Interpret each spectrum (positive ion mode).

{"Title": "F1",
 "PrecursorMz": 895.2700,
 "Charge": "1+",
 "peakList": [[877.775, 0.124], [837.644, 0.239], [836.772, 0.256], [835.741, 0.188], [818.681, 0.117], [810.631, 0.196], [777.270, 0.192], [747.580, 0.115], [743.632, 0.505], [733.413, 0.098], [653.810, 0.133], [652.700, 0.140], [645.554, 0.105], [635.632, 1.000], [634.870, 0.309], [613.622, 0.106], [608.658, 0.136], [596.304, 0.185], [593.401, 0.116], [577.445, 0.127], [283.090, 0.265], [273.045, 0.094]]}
Unassigned. Retention time: 15.8 min.

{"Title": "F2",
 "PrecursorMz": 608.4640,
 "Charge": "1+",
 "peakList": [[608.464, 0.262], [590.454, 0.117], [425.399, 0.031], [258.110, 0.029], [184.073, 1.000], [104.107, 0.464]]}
[M+H]+ of LPC 24:0, C32H66NO7P (rule-based lipid annotation). Retention time: 16.0 min.
Assigned peaks: 104.107 = C5H14NO+; 184.073 = C5H15NO4P+; 590.454 = C32H65NO6P+ (H2O lost); 608.464 = precursor

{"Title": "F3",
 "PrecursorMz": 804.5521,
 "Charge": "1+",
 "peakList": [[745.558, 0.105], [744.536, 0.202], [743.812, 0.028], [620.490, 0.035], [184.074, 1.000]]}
phosphatidylcholine; PC 38:7; C46H78NO8P; [M+H]+. Retention time: 16.8 min.
Assigned peaks: 184.074 = C5H15NO4P+

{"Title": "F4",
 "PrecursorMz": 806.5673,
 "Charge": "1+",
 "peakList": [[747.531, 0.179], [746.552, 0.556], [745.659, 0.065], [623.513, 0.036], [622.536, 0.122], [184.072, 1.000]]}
Level 3: PC 38:6 | C46H80NO8P | [M+H]+. Retention time: 18.0 min.
Assigned peaks: 184.072 = C9H12O4+•; 622.536 = C45H68N+; 747.531 = C44H76O7P+ (C2H5NO lost)

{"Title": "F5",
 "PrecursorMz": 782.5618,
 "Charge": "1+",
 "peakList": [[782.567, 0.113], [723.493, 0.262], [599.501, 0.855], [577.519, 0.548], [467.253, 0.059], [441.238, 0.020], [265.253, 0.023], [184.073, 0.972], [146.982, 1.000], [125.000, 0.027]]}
Composition C42H82NNaO8P+; not identified further. Likely class: Glycerophospholipids. Retention time: 20.6 min.
Assigned peaks: 146.982 = C2H5NaO4P+; 467.253 = C23H41NaO6P+; 577.519 = C37H69O4+; 723.493 = C39H73NaO8P+ (C3H9N lost); 782.567 = precursor

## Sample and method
Species: Homo sapiens
MS platform: LTQ Velos ETD
Preparation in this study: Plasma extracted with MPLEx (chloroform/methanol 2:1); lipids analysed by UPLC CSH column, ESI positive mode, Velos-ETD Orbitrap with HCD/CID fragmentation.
Material: blood plasma
Clinical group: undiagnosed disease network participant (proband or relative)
Method: LC-MS/MS lipidomics, positive mode
Dataset: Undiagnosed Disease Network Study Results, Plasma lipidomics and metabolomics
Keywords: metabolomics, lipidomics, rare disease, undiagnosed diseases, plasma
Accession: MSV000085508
